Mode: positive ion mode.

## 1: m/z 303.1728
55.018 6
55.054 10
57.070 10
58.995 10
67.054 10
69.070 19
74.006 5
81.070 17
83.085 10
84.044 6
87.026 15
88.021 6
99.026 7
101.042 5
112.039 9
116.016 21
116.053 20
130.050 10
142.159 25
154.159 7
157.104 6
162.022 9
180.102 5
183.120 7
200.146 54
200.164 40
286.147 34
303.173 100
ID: Composition C14H27N2O3S+; not identified further. Likely class: Carboxylic acids and derivatives. Elutes at 2.7 min.
Assigned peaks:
  303.173 = C14H27N2O3S+ (precursor)
  286.147 = C14H24NO3S+ (NH3 lost)
  200.164 = C11H22NO2+
  200.146 = C11H22NS+
  183.120 = C11H19S+
  180.102 = C10H14NO2+
  162.022 = C5H8NO3S+
  157.104 = C9H17S+
  154.159 = C10H20N+
  142.159 = C9H20N+
  130.050 = C5H8NO3+
  116.053 = C5H10NS+
  116.016 = C4H6NOS+
  112.039 = C5H6NO2+
  101.042 = C5H9S+
  99.026 = C5H7S+
  88.021 = C3H6NS+
  87.026 = C4H7S+
  84.044 = C4H6NO+
  83.085 = C6H11+
  81.070 = C6H9+
  74.006 = C2H4NS+
  69.070 = C5H9+
  67.054 = C5H7+
  58.995 = C2H3S+
  57.070 = C4H9+
  55.054 = C4H7+
  55.018 = C3H3O+

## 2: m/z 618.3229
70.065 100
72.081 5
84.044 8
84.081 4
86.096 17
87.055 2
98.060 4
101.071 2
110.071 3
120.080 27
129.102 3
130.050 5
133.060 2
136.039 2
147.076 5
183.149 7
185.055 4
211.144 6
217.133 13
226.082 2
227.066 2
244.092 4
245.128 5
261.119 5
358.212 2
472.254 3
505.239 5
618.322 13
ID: Ion C29H44N7O8+, likely [M+H]+ of C29H43N7O8; structure open. Likely class: Polypeptides. Elutes at 2.3 min.
Candidates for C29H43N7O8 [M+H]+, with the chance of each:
  CC(C)CC(N)C(=O)N1CCCC1C(=O)NC(Cc1ccccc1)C(=O)NC(CC(N)=O)C(=O)NC(CCC(N)=O)C(=O)O (in silico) 0.08
  CCC(C)C(N)C(=O)N1CCCC1C(=O)NC(Cc1ccccc1)C(=O)NC(CC(N)=O)C(=O)NC(CCC(N)=O)C(=O)O (in silico) 0.03
  not listed 0.89
Assigned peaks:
  618.322 = C29H44N7O8+ (precursor)
  505.239 = C23H33N6O7+
  261.119 = C9H17N4O5+
  245.128 = C14H17N2O2+
  217.133 = C13H17N2O+
  211.144 = C11H19N2O2+
  183.149 = C10H19N2O+
  147.076 = C5H11N2O3+
  130.050 = C5H8NO3+
  120.080 = C8H10N+
  98.060 = C5H8NO+
  86.096 = C5H12N+
  84.081 = C5H10N+
  84.044 = C4H6NO+
  72.081 = C4H10N+
  70.065 = C4H8N+

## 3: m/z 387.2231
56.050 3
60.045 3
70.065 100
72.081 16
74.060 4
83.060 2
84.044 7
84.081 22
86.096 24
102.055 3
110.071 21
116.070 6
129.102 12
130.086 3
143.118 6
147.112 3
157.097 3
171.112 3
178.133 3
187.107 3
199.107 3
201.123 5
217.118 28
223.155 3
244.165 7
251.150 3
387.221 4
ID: Ion C17H31N4O6+, likely [M+H]+ of C17H30N4O6; structure open. Likely class: Polypeptides. Elutes at 2.1 min.
Candidates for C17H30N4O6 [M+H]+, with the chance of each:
  CCC(C)C(NC(=O)CN)C(=O)N1CCCC1C(=O)NC(C(=O)O)C(C)O (in silico) 0.07
  CC(C)CC(NC(=O)CN)C(=O)N1CCCC1C(=O)NC(C(=O)O)C(C)O (in silico) 0.03
  not listed 0.90
Assigned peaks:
  387.221 = C17H31N4O6+ (precursor)
  244.165 = C11H22N3O3+
  217.118 = C9H17N2O4+
  201.123 = C9H17N2O3+
  143.118 = C7H15N2O+
  129.102 = C6H13N2O+
  116.070 = C5H10NO2+
  110.071 = C5H8N3+
  86.096 = C5H12N+
  84.081 = C5H10N+
  84.044 = C4H6NO+
  74.060 = C3H8NO+
  72.081 = C4H10N+
  70.065 = C4H8N+

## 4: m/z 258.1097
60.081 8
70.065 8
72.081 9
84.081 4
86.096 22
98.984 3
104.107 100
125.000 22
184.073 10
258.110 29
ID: Not annotated. Elutes at 1.4 min.

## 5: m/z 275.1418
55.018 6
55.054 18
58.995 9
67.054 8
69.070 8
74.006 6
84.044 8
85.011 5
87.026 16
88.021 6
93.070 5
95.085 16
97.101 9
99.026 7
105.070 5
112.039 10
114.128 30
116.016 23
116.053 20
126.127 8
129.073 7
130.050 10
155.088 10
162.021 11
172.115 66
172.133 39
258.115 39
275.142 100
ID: Ion C12H23N2O3S+, likely [M+H]+ of C12H22N2O3S; structure open. Likely class: Carboxylic acids and derivatives. Elutes at 2.6 min.
Candidates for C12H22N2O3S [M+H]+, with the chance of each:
  CCCCCCC1NC(C(=O)NCC(=O)O)CS1 (in silico) 0.19
  not listed 0.81
Assigned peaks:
  275.142 = C12H23N2O3S+ (precursor)
  258.115 = C12H20NO3S+ (NH3 lost)
  172.133 = C9H18NO2+
  172.115 = C9H18NS+
  162.021 = C5H8NO3S+
  155.088 = C9H15S+
  130.050 = C5H8NO3+
  129.073 = C7H13S+
  126.127 = C8H16N+
  116.053 = C5H10NS+
  116.016 = C4H6NOS+
  114.128 = C7H16N+
  112.039 = C5H6NO2+
  105.070 = C8H9+
  99.026 = C5H7S+
  97.101 = C7H13+
  95.085 = C7H11+
  93.070 = C7H9+
  88.021 = C3H6NS+
  87.026 = C4H7S+
  85.011 = C4H5S+
  84.044 = C4H6NO+
  74.006 = C2H4NS+
  69.070 = C5H9+
  67.054 = C5H7+
  58.995 = C2H3S+
  55.054 = C4H7+
  55.018 = C3H3O+

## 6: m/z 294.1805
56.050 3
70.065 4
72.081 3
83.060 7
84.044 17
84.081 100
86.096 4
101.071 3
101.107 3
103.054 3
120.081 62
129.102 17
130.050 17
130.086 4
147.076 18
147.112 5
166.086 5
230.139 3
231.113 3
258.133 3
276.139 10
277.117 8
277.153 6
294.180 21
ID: Composition C15H24N3O3+; not identified further. Likely class: Carboxylic acids and derivatives. Elutes at 0.5 min.
Assigned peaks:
  294.180 = C15H24N3O3+ (precursor)
  277.153 = C15H21N2O3+ (NH3 lost)
  166.086 = C9H12NO2+
  147.112 = C6H15N2O2+
  147.076 = C5H11N2O3+
  130.050 = C5H8NO3+
  129.102 = C6H13N2O+
  120.081 = C8H10N+
  86.096 = C5H12N+
  84.081 = C5H10N+
  84.044 = C4H6NO+
  83.060 = C4H7N2+
  70.065 = C4H8N+

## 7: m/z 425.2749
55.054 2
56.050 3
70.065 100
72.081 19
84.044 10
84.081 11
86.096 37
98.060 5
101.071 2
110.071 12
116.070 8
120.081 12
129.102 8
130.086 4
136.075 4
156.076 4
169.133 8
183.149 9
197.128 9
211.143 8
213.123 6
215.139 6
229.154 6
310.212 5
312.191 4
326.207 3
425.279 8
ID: Ion C21H37N4O5+, likely [M+H]+ of C21H36N4O5; structure open. Elutes at 2.3 min.
Candidates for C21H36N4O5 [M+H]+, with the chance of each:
  CCC(C)C(NC(=O)C1CCCN1C(=O)C(N)C(C)C)C(=O)N1CCCC1C(=O)O (in silico) 0.12
  not listed 0.88
Assigned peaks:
  425.279 = C21H37N4O5+ (precursor)
  310.212 = C16H28N3O3+
  229.154 = C11H21N2O3+
  215.139 = C10H19N2O3+
  213.123 = C10H17N2O3+
  211.143 = C11H19N2O2+
  197.128 = C10H17N2O2+
  183.149 = C10H19N2O+
  169.133 = C9H17N2O+
  129.102 = C6H13N2O+
  120.081 = C8H10N+
  116.070 = C5H10NO2+
  110.071 = C5H8N3+
  98.060 = C5H8NO+
  86.096 = C5H12N+
  84.081 = C5H10N+
  84.044 = C4H6NO+
  72.081 = C4H10N+
  70.065 = C4H8N+

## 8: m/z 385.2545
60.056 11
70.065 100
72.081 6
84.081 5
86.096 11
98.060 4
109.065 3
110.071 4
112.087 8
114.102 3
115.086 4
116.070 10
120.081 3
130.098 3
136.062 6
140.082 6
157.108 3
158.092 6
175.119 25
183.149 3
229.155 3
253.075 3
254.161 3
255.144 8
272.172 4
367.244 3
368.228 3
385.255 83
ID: Ion C17H33N6O4+, likely [M+H]+ of C17H32N6O4; structure open. Likely class: Polypeptides. Elutes at 0.7 min.
Candidates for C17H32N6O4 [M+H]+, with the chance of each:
  leucylprolylarginine, CC(C)CC(N)C(=O)N1CCCC1C(=O)NC(CCCN=C(N)N)C(=O)O 0.18
  Ile-Pro-Arg, CCC(C)C(N)C(=O)N1CCCC1C(=O)NC(CCCN=C(N)N)C(=O)O 0.12
  not listed 0.70
Assigned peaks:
  385.255 = C17H33N6O4+ (precursor)
  272.172 = C11H22N5O3+
  255.144 = C11H19N4O3+
  175.119 = C6H15N4O2+
  158.092 = C6H12N3O2+
  140.082 = C6H10N3O+
  136.062 = C5H6N5+
  116.070 = C5H10NO2+
  112.087 = C5H10N3+
  98.060 = C5H8NO+
  86.096 = C5H12N+
  84.081 = C5H10N+
  72.081 = C4H10N+
  70.065 = C4H8N+

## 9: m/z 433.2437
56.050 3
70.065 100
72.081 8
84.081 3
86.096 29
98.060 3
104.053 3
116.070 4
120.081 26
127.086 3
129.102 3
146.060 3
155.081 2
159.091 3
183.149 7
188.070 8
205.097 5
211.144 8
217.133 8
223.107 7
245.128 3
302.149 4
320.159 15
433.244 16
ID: Ion C22H33N4O5+, likely [M+H]+ of C22H32N4O5; structure open. Likely class: Polypeptides. Elutes at 2.3 min.
Candidates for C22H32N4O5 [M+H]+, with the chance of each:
  CCC(C)C(N)C(=O)N1CCCC1C(=O)NC(Cc1ccccc1)C(=O)NCC(=O)O (in silico) 0.13
  CC(C)CC(N)C(=O)N1CCCC1C(=O)NC(Cc1ccccc1)C(=O)NCC(=O)O (in silico) 0.07
  not listed 0.80
Assigned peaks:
  433.244 = C22H33N4O5+ (precursor)
  320.159 = C16H22N3O4+
  223.107 = C11H15N2O3+
  217.133 = C13H17N2O+
  211.144 = C11H19N2O2+
  205.097 = C11H13N2O2+
  188.070 = C11H10NO2+
  183.149 = C10H19N2O+
  120.081 = C8H10N+
  86.096 = C5H12N+
  72.081 = C4H10N+
  70.065 = C4H8N+

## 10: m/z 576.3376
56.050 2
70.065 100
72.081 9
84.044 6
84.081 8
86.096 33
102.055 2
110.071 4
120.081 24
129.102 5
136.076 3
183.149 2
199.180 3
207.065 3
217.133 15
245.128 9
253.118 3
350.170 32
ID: Ion C29H46N5O7+, likely [M+H]+ of C29H45N5O7; structure open. Likely class: Polypeptides. Elutes at 2.4 min.
Assigned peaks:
  350.170 = C17H24N3O5+
  245.128 = C14H17N2O2+
  217.133 = C13H17N2O+
  129.102 = C6H13N2O+
  120.081 = C8H10N+
  110.071 = C5H8N3+
  86.096 = C5H12N+
  84.081 = C5H10N+
  84.044 = C4H6NO+
  72.081 = C4H10N+
  70.065 = C4H8N+

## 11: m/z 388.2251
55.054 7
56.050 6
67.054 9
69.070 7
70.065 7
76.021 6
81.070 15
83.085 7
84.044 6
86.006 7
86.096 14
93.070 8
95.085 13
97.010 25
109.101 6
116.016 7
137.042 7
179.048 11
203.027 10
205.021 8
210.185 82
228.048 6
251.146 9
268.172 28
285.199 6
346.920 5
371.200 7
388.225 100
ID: Best formula C18H33N3O4S as [M+H]+; not identified further. Elutes at 2.6 min.
Assigned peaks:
  388.225 = C18H34N3O4S+ (precursor)
  371.200 = C18H31N2O4S+ (NH3 lost)
  285.199 = C15H29N2OS+
  268.172 = C15H26NOS+
  251.146 = C15H23OS+
  210.185 = C13H24NO+
  203.027 = C10H7N2OS+
  137.042 = C8H9S+
  116.016 = C4H6NOS+
  109.101 = C8H13+
  97.010 = C5H5S+
  95.085 = C7H11+
  93.070 = C7H9+
  86.096 = C5H12N+
  86.006 = C3H4NS+
  84.044 = C4H6NO+
  83.085 = C6H11+
  81.070 = C6H9+
  76.021 = C2H6NS+
  70.065 = C4H8N+
  69.070 = C5H9+
  67.054 = C5H7+
  56.050 = C3H6N+
  55.054 = C4H7+

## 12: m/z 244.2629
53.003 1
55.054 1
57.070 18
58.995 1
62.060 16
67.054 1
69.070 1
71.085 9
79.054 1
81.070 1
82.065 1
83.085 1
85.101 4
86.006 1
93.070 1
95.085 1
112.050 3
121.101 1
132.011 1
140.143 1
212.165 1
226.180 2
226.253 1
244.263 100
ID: Ion C15H34NO+, likely [M+H]+ of C15H33NO; structure open. Elutes at 2.7 min.
Candidates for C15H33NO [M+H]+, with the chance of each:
  2-(tridecan-2-ylamino)ethanol, CCCCCCCCCCCC(C)NCCO 0.15
  not listed 0.85
Assigned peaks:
  244.263 = C15H34NO+ (precursor)
  226.253 = C15H32N+ (H2O lost)
  95.085 = C7H11+
  85.101 = C6H13+
  81.070 = C6H9+
  71.085 = C5H11+
  69.070 = C5H9+
  67.054 = C5H7+
  62.060 = C2H8NO+
  57.070 = C4H9+
  55.054 = C4H7+

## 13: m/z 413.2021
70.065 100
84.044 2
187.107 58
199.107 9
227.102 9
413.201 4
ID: Ion C18H29N4O7+, likely [M+H]+ of C18H28N4O7; structure open. Likely class: Polypeptides. Elutes at 0.6 min.
Candidates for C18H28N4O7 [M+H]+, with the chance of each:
  CC(NC(=O)C1CCCN1C(=O)C(CCC(=O)O)NC(=O)C1CCCN1)C(=O)O (in silico) 0.20
  not listed 0.80
Assigned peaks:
  413.201 = C18H29N4O7+ (precursor)
  227.102 = C10H15N2O4+
  199.107 = C9H15N2O3+
  187.107 = C8H15N2O3+
  70.065 = C4H8N+

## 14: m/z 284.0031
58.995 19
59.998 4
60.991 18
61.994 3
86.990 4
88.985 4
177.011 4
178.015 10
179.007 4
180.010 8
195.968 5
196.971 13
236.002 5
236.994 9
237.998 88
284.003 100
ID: No confident match or formula. Elutes at 2.5 min.

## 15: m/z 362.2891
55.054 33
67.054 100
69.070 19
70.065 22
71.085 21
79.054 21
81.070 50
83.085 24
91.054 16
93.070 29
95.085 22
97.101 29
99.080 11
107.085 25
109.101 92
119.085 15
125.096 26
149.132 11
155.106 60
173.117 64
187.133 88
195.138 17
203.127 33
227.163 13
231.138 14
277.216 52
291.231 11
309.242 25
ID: Composition C19H40NO5+; not identified further. Likely class: Fatty Acyls. Elutes at 2.8 min.
Assigned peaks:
  309.242 = C19H33O3+ (2 H2O + NH3 lost)
  291.231 = C19H31O2+ (H9NO3 lost)
  277.216 = C18H29O2+ (CH11NO3 lost)
  203.127 = C10H19O4+
  195.138 = C12H19O2+
  187.133 = C10H19O3+
  173.117 = C9H17O3+
  155.106 = C9H15O2+
  149.132 = C11H17+
  125.096 = C8H13O+
  119.085 = C9H11+
  109.101 = C8H13+
  107.085 = C8H11+
  99.080 = C6H11O+
  97.101 = C7H13+
  95.085 = C7H11+
  93.070 = C7H9+
  91.054 = C7H7+
  83.085 = C6H11+
  81.070 = C6H9+
  79.054 = C6H7+
  71.085 = C5H11+
  69.070 = C5H9+
  67.054 = C5H7+
  55.054 = C4H7+

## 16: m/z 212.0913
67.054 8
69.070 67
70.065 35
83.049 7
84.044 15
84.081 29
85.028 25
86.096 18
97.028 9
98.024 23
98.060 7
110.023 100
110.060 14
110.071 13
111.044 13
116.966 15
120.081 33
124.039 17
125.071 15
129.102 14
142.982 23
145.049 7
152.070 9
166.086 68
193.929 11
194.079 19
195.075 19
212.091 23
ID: Composition C10H14NO4+; not identified further. Elutes at 0.8 min.
Assigned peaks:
  212.091 = C10H14NO4+ (precursor)
  166.086 = C9H12NO2+ (CH2O2 lost)
  152.070 = C8H10NO2+ (C2H4O2 lost)
  145.049 = C6H9O4+ (C4H5N lost)
  124.039 = C6H6NO2+ (C4H8O2 lost)
  120.081 = C8H10N+ (C2H4O4 lost)
  111.044 = C6H7O2+
  110.060 = C6H8NO+
  110.023 = C5H4NO2+
  98.060 = C5H8NO+
  98.024 = C4H4NO2+
  97.028 = C5H5O2+
  85.028 = C4H5O2+
  84.081 = C5H10N+
  84.044 = C4H6NO+
  83.049 = C5H7O+
  70.065 = C4H8N+
  69.070 = C5H9+
  67.054 = C5H7+

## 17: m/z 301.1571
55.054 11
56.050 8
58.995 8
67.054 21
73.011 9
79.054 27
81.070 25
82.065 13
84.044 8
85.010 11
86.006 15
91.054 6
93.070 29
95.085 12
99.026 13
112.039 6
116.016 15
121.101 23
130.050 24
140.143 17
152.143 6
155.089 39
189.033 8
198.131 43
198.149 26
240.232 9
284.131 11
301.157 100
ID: Ion formula probably C14H25N2O3S+. Elutes at 2.7 min.
Candidates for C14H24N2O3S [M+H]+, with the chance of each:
  CCCCCC=CCC1NC(C(=O)NCC(=O)O)CS1 (in silico) 0.19
  not listed 0.81
Assigned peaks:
  301.157 = C14H25N2O3S+ (precursor)
  284.131 = C14H22NO3S+ (NH3 lost)
  198.149 = C11H20NO2+
  198.131 = C11H20NS+
  189.033 = C6H9N2O3S+
  155.089 = C9H15S+
  152.143 = C10H18N+
  140.143 = C9H18N+
  130.050 = C5H8NO3+
  121.101 = C9H13+
  116.016 = C4H6NOS+
  112.039 = C5H6NO2+
  99.026 = C5H7S+
  95.085 = C7H11+
  93.070 = C7H9+
  91.054 = C7H7+
  86.006 = C3H4NS+
  85.010 = C4H5S+
  84.044 = C4H6NO+
  82.065 = C5H8N+
  81.070 = C6H9+
  79.054 = C6H7+
  73.011 = C3H5S+
  67.054 = C5H7+
  58.995 = C2H3S+
  56.050 = C3H6N+
  55.054 = C4H7+

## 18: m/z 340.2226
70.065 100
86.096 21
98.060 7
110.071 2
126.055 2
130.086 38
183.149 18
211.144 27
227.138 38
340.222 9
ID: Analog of diprotin A (CCC(C)C(N)C(=O)N1CCCC1C(=O)NC(C(=O)O)C(C)CC); mass difference -2.0157, -H2. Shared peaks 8, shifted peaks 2. So [M+H]+ of C17H29N3O4. Treat the relationship as a lead only. Elutes at 2.3 min.
Assigned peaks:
  340.222 = C17H30N3O4+ (precursor)
  227.138 = C11H19N2O3+
  211.144 = C11H19N2O2+
  183.149 = C10H19N2O+
  130.086 = C6H12NO2+
  126.055 = C6H8NO2+
  98.060 = C5H8NO+
  86.096 = C5H12N+
  70.065 = C4H8N+

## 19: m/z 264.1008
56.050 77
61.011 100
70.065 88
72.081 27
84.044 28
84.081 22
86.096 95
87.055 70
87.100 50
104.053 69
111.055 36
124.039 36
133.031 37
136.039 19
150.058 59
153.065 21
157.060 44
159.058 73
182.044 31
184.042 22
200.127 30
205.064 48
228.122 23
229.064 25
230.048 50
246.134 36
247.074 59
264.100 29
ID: Ion C9H18N3O4S+, likely [M+H]+ of C9H17N3O4S; structure open. Likely class: Carboxylic acids and derivatives. Elutes at 0.5 min.
Candidates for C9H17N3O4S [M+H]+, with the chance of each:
  Asn-Met, CSCCC(NC(=O)C(N)CC(N)=O)C(=O)O 0.47
  not listed 0.53
Assigned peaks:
  264.100 = C9H18N3O4S+ (precursor)
  247.074 = C9H15N2O4S+ (NH3 lost)
  229.064 = C9H13N2O3S+ (H2O + NH3 lost)
  205.064 = C7H13N2O3S+ (C2H5NO lost)
  184.042 = C8H10NO2S+ (CH8N2O2 lost)
  159.058 = C6H11N2OS+
  157.060 = C6H9N2O3+
  153.065 = C7H9N2O2+
  150.058 = C5H12NO2S+
  136.039 = C7H6NO2+
  133.031 = C5H9O2S+
  124.039 = C6H6NO2+
  111.055 = C5H7N2O+
  104.053 = C4H10NS+
  87.055 = C3H7N2O+
  86.096 = C5H12N+
  84.081 = C5H10N+
  84.044 = C4H6NO+
  72.081 = C4H10N+
  70.065 = C4H8N+
  61.011 = C2H5S+
  56.050 = C3H6N+

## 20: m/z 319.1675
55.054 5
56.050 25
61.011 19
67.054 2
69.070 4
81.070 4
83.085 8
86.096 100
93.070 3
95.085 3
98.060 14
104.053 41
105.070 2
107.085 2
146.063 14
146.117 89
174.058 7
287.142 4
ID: Ion C14H27N2O4S+, likely [M+H]+ of C14H26N2O4S; structure open. Likely class: Carboxylic acids and derivatives. Elutes at 2.6 min.
Candidates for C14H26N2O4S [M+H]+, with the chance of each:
  COC(=O)C(CC(C)C)NC(=O)C(CCSC)NC(C)=O (in silico) 0.20
  not listed 0.80
Assigned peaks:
  287.142 = C13H23N2O3S+ (CH4O lost)
  174.058 = C7H12NO2S+
  146.117 = C7H16NO2+
  146.063 = C6H12NOS+
  104.053 = C4H10NS+
  98.060 = C5H8NO+
  86.096 = C5H12N+
  83.085 = C6H11+
  61.011 = C2H5S+
  56.050 = C3H6N+
  55.054 = C4H7+

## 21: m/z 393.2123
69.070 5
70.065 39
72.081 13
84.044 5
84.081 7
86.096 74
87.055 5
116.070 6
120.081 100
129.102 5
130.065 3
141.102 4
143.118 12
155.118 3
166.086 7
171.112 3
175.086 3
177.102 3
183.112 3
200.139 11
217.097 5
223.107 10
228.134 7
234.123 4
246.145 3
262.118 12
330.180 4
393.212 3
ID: Ion C19H29N4O5+, likely [M+H]+ of C19H28N4O5; structure open. Likely class: Polypeptides. Elutes at 2.3 min.
Assigned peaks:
  393.212 = C19H29N4O5+ (precursor)
  262.118 = C13H16N3O3+
  234.123 = C12H16N3O2+
  228.134 = C10H18N3O3+
  223.107 = C11H15N2O3+
  217.097 = C12H13N2O2+
  200.139 = C9H18N3O2+
  166.086 = C9H12NO2+
  143.118 = C7H15N2O+
  141.102 = C7H13N2O+
  129.102 = C6H13N2O+
  120.081 = C8H10N+
  116.070 = C5H10NO2+
  87.055 = C3H7N2O+
  86.096 = C5H12N+
  84.081 = C5H10N+
  84.044 = C4H6NO+
  72.081 = C4H10N+
  70.065 = C4H8N+
  69.070 = C5H9+

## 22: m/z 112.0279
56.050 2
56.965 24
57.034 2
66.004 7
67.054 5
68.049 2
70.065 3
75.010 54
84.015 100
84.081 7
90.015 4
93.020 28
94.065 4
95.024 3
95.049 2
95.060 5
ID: No annotation. Elutes at 1.7 min.

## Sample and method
Organism: Mus musculus
Instrument: Q Exactive
Stomach position: left
Method: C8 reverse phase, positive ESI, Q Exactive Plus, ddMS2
Time: 89 days
Material: stomach tissue
Health: Chagas disease (infected)
Project: Mice GIMap Stomach Positive
MassIVE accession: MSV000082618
